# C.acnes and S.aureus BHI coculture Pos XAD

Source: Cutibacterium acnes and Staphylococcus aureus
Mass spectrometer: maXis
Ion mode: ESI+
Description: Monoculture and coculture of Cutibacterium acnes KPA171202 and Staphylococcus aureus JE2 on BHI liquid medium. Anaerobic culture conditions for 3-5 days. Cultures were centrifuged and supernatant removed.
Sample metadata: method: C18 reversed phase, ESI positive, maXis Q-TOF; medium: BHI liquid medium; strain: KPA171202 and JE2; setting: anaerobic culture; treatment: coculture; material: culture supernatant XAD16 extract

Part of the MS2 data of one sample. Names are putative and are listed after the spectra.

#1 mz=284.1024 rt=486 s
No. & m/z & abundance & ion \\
1 & 98.0606 & 3 &  \\
2 & 110.0709 & 2 &  \\
3 & 123.0370 & 3 &  \\
4 & 140.0474 & 3 &  \\
5 & 142.0909 & 3 &  \\
6 & 148.0510 & 3 &  \\
7 & 151.0885 & 4 &  \\
8 & 167.0588 & 40 & C11H7N2+ \\
9 & 173.0396 & 3 &  \\
10 & 174.0637 & 2 &  \\
11 & 184.0807 & 3 &  \\
12 & 185.0685 & 100 & C11H9N2O+ (C4H5NO2 lost) \\
13 & 186.0775 & 11 & C11H10N2O+• \\
14 & 211.0500 & 4 &  \\
15 & 212.1039 & 3 &  \\
16 & 213.0643 & 27 & C12H9N2O2+ (C3H5NO lost) \\
17 & 217.0559 & 3 &  \\
18 & 221.1662 & 3 &  \\
19 & 238.0960 & 30 & C14H12N3O+ (CH2O2 lost) \\
20 & 239.1017 & 3 &  \\
21 & 282.1173 & 3 &  \\
22 & 284.1005 & 5 & precursor \\
#2 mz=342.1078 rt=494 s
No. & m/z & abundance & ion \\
1 & 111.0928 & 2 &  \\
2 & 113.0601 & 2 &  \\
3 & 132.0627 & 2 &  \\
4 & 153.0519 & 2 &  \\
5 & 154.0619 & 3 &  \\
6 & 156.0824 & 2 &  \\
7 & 181.0753 & 15 & C12H9N2+ \\
8 & 181.1394 & 2 &  \\
9 & 188.0679 & 3 &  \\
10 & 193.1097 & 2 &  \\
11 & 194.0669 & 2 &  \\
12 & 199.0853 & 100 & C12H11N2O+ \\
13 & 200.0865 & 9 &  \\
14 & 201.0969 & 3 &  \\
15 & 209.0719 & 2 &  \\
16 & 210.0913 & 4 &  \\
17 & 214.1338 & 2 &  \\
18 & 227.0802 & 26 & C13H11N2O2+ \\
19 & 270.1705 & 2 &  \\
20 & 281.2164 & 2 &  \\
21 & 298.1058 & 2 &  \\
22 & 342.1038 & 2 & precursor \\
#3 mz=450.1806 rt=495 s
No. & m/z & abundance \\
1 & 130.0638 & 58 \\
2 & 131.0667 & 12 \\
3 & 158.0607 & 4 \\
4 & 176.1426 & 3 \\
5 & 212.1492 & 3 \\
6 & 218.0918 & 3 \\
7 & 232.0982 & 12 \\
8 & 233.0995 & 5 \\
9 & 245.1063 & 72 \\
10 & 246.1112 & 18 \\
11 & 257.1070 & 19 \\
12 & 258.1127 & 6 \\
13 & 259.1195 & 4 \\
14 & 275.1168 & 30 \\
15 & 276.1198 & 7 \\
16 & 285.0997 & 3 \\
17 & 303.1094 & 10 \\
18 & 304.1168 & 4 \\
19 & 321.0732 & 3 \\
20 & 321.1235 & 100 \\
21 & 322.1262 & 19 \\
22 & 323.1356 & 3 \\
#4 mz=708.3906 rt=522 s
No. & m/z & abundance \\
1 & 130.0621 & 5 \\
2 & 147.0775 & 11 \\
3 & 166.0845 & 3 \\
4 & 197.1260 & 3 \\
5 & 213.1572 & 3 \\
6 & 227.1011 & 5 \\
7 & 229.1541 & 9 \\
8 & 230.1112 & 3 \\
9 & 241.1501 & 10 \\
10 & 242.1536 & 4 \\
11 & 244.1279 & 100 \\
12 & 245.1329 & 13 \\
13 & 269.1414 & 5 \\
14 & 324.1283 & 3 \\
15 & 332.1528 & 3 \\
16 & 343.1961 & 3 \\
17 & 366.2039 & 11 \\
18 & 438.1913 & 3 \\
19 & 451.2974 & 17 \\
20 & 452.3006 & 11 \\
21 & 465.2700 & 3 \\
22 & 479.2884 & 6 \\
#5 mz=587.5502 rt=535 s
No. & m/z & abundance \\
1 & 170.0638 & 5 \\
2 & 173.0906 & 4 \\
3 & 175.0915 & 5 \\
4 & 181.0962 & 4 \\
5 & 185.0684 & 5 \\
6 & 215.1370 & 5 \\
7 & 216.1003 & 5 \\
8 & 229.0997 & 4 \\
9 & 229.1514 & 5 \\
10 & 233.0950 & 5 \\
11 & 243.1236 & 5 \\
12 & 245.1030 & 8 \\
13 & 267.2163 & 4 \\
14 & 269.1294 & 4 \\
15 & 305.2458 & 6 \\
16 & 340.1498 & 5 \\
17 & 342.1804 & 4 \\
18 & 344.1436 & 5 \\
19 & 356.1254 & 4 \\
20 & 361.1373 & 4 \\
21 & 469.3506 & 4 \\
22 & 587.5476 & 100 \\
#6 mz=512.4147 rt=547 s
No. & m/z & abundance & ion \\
1 & 120.0804 & 5 &  \\
2 & 133.0849 & 100 & C6H13O3+ \\
3 & 134.0858 & 11 &  \\
4 & 170.0586 & 5 &  \\
5 & 177.1113 & 32 & C8H17O4+ \\
6 & 179.1088 & 6 &  \\
7 & 195.1227 & 10 &  \\
8 & 210.0832 & 5 &  \\
9 & 214.9268 & 4 &  \\
10 & 220.1156 & 4 & C9H18NO5+ \\
11 & 221.1347 & 21 &  \\
12 & 227.0940 & 4 &  \\
13 & 239.1466 & 15 & C10H23O6+ \\
14 & 245.1162 & 8 &  \\
15 & 256.2581 & 5 &  \\
16 & 283.1268 & 9 &  \\
17 & 283.1736 & 16 & C12H27O7+ \\
18 & 303.1913 & 6 &  \\
19 & 327.1996 & 84 & C14H31O8+ \\
20 & 328.2050 & 16 &  \\
21 & 337.1338 & 4 &  \\
22 & 509.3062 & 4 &  \\
#7 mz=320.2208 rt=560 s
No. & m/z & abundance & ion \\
1 & 95.0858 & 1 &  \\
2 & 96.0883 & 1 &  \\
3 & 103.0493 & 2 &  \\
4 & 104.0567 & 3 &  \\
5 & 107.0513 & 2 &  \\
6 & 119.0753 & 1 &  \\
7 & 120.0793 & 100 & C8H10N+ phenylalanine immonium \\
8 & 121.0828 & 16 &  \\
9 & 128.1066 & 2 &  \\
10 & 131.0460 & 2 &  \\
11 & 134.9964 & 1 &  \\
12 & 149.0574 & 5 &  \\
13 & 166.0841 & 15 & C9H12NO2+ (*NC(Cc1ccccc1)C(=O)O) \\
14 & 167.0899 & 2 &  \\
15 & 265.1013 & 1 &  \\
16 & 293.1147 & 1 &  \\
#8 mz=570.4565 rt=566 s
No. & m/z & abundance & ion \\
1 & 131.0675 & 4 &  \\
2 & 133.0843 & 100 & C6H13O3+ \\
3 & 134.0887 & 7 &  \\
4 & 135.0973 & 2 &  \\
5 & 177.1105 & 52 & C8H17O4+ \\
6 & 178.1175 & 5 &  \\
7 & 179.1252 & 2 &  \\
8 & 195.1173 & 3 &  \\
9 & 221.1399 & 10 &  \\
10 & 222.1452 & 2 &  \\
11 & 229.1532 & 3 &  \\
12 & 239.1481 & 7 & C10H23O6+ \\
13 & 265.1635 & 4 &  \\
14 & 283.1760 & 11 & C15H25NO4+• \\
15 & 284.1764 & 3 &  \\
16 & 284.2864 & 3 &  \\
17 & 327.2014 & 8 &  \\
18 & 328.2062 & 4 &  \\
19 & 371.2263 & 55 & C16H35O9+ \\
20 & 372.2278 & 9 &  \\
21 & 373.2305 & 2 &  \\
22 & 568.2468 & 2 &  \\
#9 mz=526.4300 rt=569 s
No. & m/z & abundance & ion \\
1 & 133.0844 & 100 &  \\
2 & 134.0871 & 7 &  \\
3 & 152.0298 & 2 &  \\
4 & 177.1109 & 37 &  \\
5 & 178.1148 & 4 &  \\
6 & 195.1200 & 6 & C8H19O5+ \\
7 & 221.1375 & 7 &  \\
8 & 239.1485 & 13 & C13H21NO3+• \\
9 & 240.1532 & 2 &  \\
10 & 251.0811 & 2 &  \\
11 & 269.1076 & 6 &  \\
12 & 283.1723 & 13 & C12H27O7+ \\
13 & 295.0922 & 4 &  \\
14 & 306.1494 & 3 &  \\
15 & 327.2000 & 55 & C14H31O8+ \\
16 & 328.2056 & 9 &  \\
17 & 329.2018 & 3 &  \\
18 & 352.1613 & 2 &  \\
19 & 452.1772 & 4 &  \\
20 & 481.2063 & 6 &  \\
21 & 482.2111 & 2 &  \\
22 & 526.4338 & 2 &  \\
#10 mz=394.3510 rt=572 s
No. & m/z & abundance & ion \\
1 & 107.0663 & 4 &  \\
2 & 126.0659 & 1 &  \\
3 & 133.0852 & 41 &  \\
4 & 134.0892 & 2 &  \\
5 & 151.0951 & 16 & C6H15O4+ \\
6 & 165.0810 & 1 &  \\
7 & 177.1098 & 13 &  \\
8 & 178.1129 & 2 &  \\
9 & 180.0480 & 1 &  \\
10 & 195.1215 & 100 & C8H19O5+ \\
11 & 196.1234 & 6 &  \\
12 & 203.0794 & 1 &  \\
13 & 210.2203 & 3 &  \\
14 & 214.1235 & 1 &  \\
15 & 229.0529 & 1 &  \\
16 & 243.0726 & 2 &  \\
17 & 261.0977 & 3 &  \\
18 & 262.1060 & 1 &  \\
19 & 336.2270 & 3 &  \\
20 & 350.2069 & 3 &  \\
21 & 392.2395 & 2 &  \\
22 & 394.3483 & 1 & precursor \\

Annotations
1 (284.1024): C15H14N3O3+; most likely C15H13N3O3 as [M+H]+. No structure assigned. Class: Indoles and derivatives.
Structure candidates for C15H13N3O3 [M+H]+, most likely first: 2-(9H-pyrido[3,4-b]indole-3-carbonylamino)propanoic acid, CC(NC(=O)c1cc2c(cn1)[nH]c1ccccc12)C(=O)O: 0.51 | CC(NC(=O)c1nccc2c1[nH]c1ccccc12)C(=O)O (in silico): 0.08 | other: 0.41
2 (342.1078): C17H16N3O5+; most likely C17H15N3O5 as [M+H]+. No structure assigned.
Structure candidates for C17H15N3O5 [M+H]+, most likely first: Cc1nc(C(=O)NC(CC(=O)O)C(=O)O)cc2c1[nH]c1ccccc12 (in silico): 0.22 | other: 0.78
3 (450.1806): No annotation.
4 (708.3906): No confident match or formula.
5 (587.5502): Unassigned.
6 (512.4147): C26H58NO8+; most likely C26H54O8 as [M+NH4]+. No structure assigned. Class: Organooxygen compounds. Estimated probability 0.91.
Structure candidates for C26H54O8 [M+NH4]+, most likely first: Dodecylheptaglycol, CCCCCCCCCCCCOCCOCCOCCOCCOCCOCCOCCO: 0.38 | CCCCCCCCCCC(C)OCCOCCOCCOCCOCCOCCOCCO (in silico): 0.04 | CCCCCCCC(CCCC)OCCOCCOCCOCCOCCOCCOCCO: 0.04 | other: 0.54
7 (320.2208): C19H29NO3, seen as [M+H]+. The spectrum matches Phe-C10:0, CCCCCCCCCC(=O)NC(Cc1ccccc1)C(=O)O (MSI level 2).
8 (570.4565): C29H64NO9+; most likely C29H60O9 as [M+NH4]+. No structure assigned. Class: Organooxygen compounds. Estimated probability 0.90.
Structure candidates for C29H60O9 [M+NH4]+, most likely first: CCCCCCCCCCCC(C)OCCOCCOCCOCCOCCOCCOCCOCCO: 0.27 | CCCCCCCCCCCCCOCCOCCOCCOCCOCCOCCOCCOCCO: 0.18 | other: 0.55
9 (526.4300): C27H60NO8+; most likely C27H56O8 as [M+NH4]+. No structure assigned. Class: Organooxygen compounds. Estimated probability 0.97.
Structure candidates for C27H56O8 [M+NH4]+, most likely first: CCCCCCCCCCCCCOCCOCCOCCOCCOCCOCCOCCO: 0.17 | CCCCCCCCCCCC(C)OCCOCCOCCOCCOCCOCCOCCO (in silico): 0.09 | other: 0.74
10 (394.3510): C21H48NO5+; most likely C21H44O5 as [M+NH4]+. No structure assigned. Class: Organooxygen compounds. Estimated probability 0.95.
Structure candidates for C21H44O5 [M+NH4]+, most likely first: 2-[2-[2-(2-tridecoxyethoxy)ethoxy]ethoxy]ethanol, CCCCCCCCCCCCCOCCOCCOCCOCCO: 0.43 | 2-[2-[2-(2-tridecan-7-yloxyethoxy)ethoxy]ethoxy]ethanol, CCCCCCC(CCCCCC)OCCOCCOCCOCCO: 0.03 | CCCCCCCCCCCC(C)OCCOCCOCCOCCO (in silico): 0.03 | other: 0.51
